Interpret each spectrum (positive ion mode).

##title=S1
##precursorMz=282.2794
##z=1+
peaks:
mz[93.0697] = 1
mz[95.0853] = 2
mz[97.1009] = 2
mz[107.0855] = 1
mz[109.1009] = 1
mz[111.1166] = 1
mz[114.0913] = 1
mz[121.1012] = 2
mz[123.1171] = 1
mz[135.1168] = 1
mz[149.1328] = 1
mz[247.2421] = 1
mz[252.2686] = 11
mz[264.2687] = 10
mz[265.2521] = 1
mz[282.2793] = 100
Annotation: The ion is C18H36NO+. Confidence 1.00. RT 19.3 min.
Assigned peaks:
  282.2793: precursor
  265.2521: C18H33O+ (NH3 lost)
  264.2687: C18H34N+ (H2O lost)
  252.2686: C17H34N+ (CH2O lost)
  247.2421: C18H31+ (H2O + NH3 lost)
  149.1328: C11H17+
  135.1168: C10H15+
  123.1171: C9H15+
  121.1012: C9H13+
  114.0913: C6H12NO+
  111.1166: C8H15+
  109.1009: C8H13+
  107.0855: C8H11+
  97.1009: C7H13+
  95.0853: C7H11+
  93.0697: C7H9+

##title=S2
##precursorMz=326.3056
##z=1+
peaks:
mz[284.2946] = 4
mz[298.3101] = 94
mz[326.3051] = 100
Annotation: The ion is C20H40NO2+. Confidence 0.99. RT 19.4 min.
Assigned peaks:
  326.3051: precursor
  298.3101: C19H40NO+ (CO lost)
  284.2946: C18H38NO+ (C2H2O lost)

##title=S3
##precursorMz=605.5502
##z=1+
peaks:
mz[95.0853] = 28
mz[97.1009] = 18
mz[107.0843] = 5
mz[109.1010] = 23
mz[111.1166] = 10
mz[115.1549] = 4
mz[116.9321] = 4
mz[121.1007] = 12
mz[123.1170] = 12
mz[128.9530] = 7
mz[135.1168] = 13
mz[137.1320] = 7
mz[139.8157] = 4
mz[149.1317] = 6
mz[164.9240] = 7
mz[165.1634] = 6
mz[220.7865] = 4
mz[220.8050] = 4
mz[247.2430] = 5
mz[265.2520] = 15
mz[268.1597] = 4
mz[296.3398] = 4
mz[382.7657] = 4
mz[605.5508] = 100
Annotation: Ion C39H73O4+, likely [M+H-H2O]+ of C39H74O5; structure open. Likely class: Glycerolipids. Confidence 0.90. RT 19.6 min.
Assigned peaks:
  605.5508: precursor
  265.2520: C18H33O+
  165.1634: C12H21+
  149.1317: C11H17+
  137.1320: C10H17+
  135.1168: C10H15+
  123.1170: C9H15+
  121.1007: C9H13+
  111.1166: C8H15+
  109.1010: C8H13+
  97.1009: C7H13+
  95.0853: C7H11+

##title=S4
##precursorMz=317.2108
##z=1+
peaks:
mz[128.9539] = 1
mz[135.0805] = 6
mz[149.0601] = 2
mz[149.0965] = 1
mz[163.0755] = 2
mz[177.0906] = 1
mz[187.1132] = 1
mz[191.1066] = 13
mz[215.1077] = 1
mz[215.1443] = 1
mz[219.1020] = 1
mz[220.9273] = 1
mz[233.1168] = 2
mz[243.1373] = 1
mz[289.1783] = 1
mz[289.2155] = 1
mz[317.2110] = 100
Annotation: The ion is C20H29O3+. Confidence 0.99. RT 19.8 min.
Assigned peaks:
  317.2110: precursor
  289.2155: C19H29O2+ (CO lost)
  289.1783: C18H25O3+ (C2H4 lost)
  243.1373: C16H19O2+ (C4H10O lost)
  233.1168: C14H17O3+ (C6H12 lost)
  219.1020: C13H15O3+ (C7H14 lost)
  191.1066: C12H15O2+
  177.0906: C11H13O2+
  163.0755: C10H11O2+
  149.0965: C10H13O+
  149.0601: C9H9O2+
  135.0805: C9H11O+

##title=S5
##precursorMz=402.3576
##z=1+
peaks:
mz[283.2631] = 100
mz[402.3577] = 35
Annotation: The ion is C23H48NO4+. Confidence 0.90. RT 20.2 min.
Assigned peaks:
  402.3577: precursor
  283.2631: C18H35O2+

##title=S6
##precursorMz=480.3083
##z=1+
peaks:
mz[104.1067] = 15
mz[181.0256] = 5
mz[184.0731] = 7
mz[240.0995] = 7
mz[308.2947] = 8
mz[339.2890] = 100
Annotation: The ion is C23H47NO7P+. Likely class: Glycerophospholipids. Confidence 1.00. RT 20.4 min.
Assigned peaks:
  339.2890: C21H39O3+
  308.2947: C20H38NO+
  240.0995: C8H19NO5P+
  184.0731: C5H15NO4P+
  181.0256: C5H10O5P+
  104.1067: C5H14NO+

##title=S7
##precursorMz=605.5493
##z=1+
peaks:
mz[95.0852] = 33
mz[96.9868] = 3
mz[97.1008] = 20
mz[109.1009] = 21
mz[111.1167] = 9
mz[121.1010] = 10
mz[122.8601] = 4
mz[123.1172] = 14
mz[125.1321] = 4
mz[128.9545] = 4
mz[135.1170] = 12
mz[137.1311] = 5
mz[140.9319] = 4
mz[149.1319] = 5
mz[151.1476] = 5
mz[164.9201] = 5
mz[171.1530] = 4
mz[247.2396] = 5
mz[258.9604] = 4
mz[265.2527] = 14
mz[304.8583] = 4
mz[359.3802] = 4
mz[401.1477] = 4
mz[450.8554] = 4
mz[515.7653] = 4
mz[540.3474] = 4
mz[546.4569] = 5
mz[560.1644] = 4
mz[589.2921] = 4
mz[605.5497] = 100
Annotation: Ion C39H73O4+, likely [M+H-H2O]+ of C39H74O5; structure open. Confidence 0.96. RT 20.6 min.
Assigned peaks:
  605.5497: precursor
  265.2527: C18H33O+
  151.1476: C11H19+
  149.1319: C11H17+
  135.1170: C10H15+
  125.1321: C9H17+
  123.1172: C9H15+
  121.1010: C9H13+
  111.1167: C8H15+
  109.1009: C8H13+
  97.1008: C7H13+
  95.0852: C7H11+

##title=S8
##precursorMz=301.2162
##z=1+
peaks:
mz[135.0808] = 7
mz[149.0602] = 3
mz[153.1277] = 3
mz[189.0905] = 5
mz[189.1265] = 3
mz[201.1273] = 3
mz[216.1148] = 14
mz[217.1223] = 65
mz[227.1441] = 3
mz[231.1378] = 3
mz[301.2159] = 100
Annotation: The ion is C20H29O2+. Confidence 1.00. RT 20.9 min.
Assigned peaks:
  301.2159: precursor
  231.1378: C15H19O2+ (C5H10 lost)
  217.1223: C14H17O2+ (C6H12 lost)
  216.1148: C14H16O2+•
  201.1273: C14H17O+
  189.1265: C13H17O+
  189.0905: C12H13O2+
  153.1277: C10H17O+
  149.0602: C9H9O2+
  135.0808: C9H11O+

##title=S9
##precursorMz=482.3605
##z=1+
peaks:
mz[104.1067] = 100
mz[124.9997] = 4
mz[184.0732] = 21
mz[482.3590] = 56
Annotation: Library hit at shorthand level: LPC O-16:0 | C24H52NO6P | [M+H]+. Ambiguous: PC O-16:0 fits too. RT 20.9 min.
Assigned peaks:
  482.3590: precursor
  184.0732: C5H15NO4P+
  124.9997: C2H6O4P+
  104.1067: C5H14NO+

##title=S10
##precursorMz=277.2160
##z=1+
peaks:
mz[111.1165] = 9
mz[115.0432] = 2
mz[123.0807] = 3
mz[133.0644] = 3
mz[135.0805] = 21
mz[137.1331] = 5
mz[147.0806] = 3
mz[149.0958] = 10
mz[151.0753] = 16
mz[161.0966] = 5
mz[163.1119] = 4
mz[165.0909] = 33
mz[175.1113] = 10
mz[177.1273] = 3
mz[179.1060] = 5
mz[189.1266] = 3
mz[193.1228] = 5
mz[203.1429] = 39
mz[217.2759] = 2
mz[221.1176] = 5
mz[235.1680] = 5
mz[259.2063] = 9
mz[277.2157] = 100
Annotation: The ion is C18H29O2+. Confidence 1.00. RT 21.2 min.
Assigned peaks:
  277.2157: precursor
  259.2063: C18H27O+ (H2O lost)
  235.1680: C15H23O2+ (C3H6 lost)
  203.1429: C14H19O+ (C4H10O lost)
  193.1228: C12H17O2+ (C6H12 lost)
  189.1266: C13H17O+ (C5H12O lost)
  179.1060: C11H15O2+ (C7H14 lost)
  177.1273: C12H17O+
  175.1113: C12H15O+
  165.0909: C10H13O2+
  163.1119: C11H15O+
  161.0966: C11H13O+
  151.0753: C9H11O2+
  149.0958: C10H13O+
  147.0806: C10H11O+
  137.1331: C10H17+
  135.0805: C9H11O+
  133.0644: C9H9O+
  123.0807: C8H11O+
  111.1165: C8H15+

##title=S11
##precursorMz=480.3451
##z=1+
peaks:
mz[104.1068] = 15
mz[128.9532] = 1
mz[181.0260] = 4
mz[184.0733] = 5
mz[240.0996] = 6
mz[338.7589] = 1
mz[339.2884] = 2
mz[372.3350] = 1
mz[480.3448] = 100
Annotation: Ion C24H51NO6P+, likely [M+H]+ of C24H50NO6P; structure open. Confidence 0.93. RT 21.4 min.
Assigned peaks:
  480.3448: precursor
  339.2884: C21H39O3+
  240.0996: C8H19NO5P+
  184.0733: C5H15NO4P+
  181.0260: C5H10O5P+
  104.1068: C5H14NO+

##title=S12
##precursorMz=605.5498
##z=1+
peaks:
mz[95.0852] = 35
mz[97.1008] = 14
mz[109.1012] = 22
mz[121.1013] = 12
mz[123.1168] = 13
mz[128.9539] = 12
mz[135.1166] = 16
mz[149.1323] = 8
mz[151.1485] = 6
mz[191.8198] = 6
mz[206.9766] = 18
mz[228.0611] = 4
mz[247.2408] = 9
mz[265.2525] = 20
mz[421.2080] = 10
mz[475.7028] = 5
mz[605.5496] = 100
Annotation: Ion C39H73O4+, likely [M+H-H2O]+ of C39H74O5; structure open. Confidence 0.96. RT 21.6 min.
Assigned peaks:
  605.5496: precursor
  265.2525: C18H33O+
  247.2408: C18H31+
  151.1485: C11H19+
  149.1323: C11H17+
  135.1166: C10H15+
  123.1168: C9H15+
  121.1013: C9H13+
  109.1012: C8H13+
  97.1008: C7H13+
  95.0852: C7H11+

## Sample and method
Organism: Homo sapiens
Mass spectrometer: LTQ Orbitrap Velos
Study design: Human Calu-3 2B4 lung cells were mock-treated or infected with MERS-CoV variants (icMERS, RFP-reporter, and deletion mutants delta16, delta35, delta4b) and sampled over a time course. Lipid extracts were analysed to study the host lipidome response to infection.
Sample metadata: method: lipidomics, positive mode; treatment: MERS-CoV delta35 mutant infection; time: 0 hours; material: Calu-3 2B4 cells
Dataset: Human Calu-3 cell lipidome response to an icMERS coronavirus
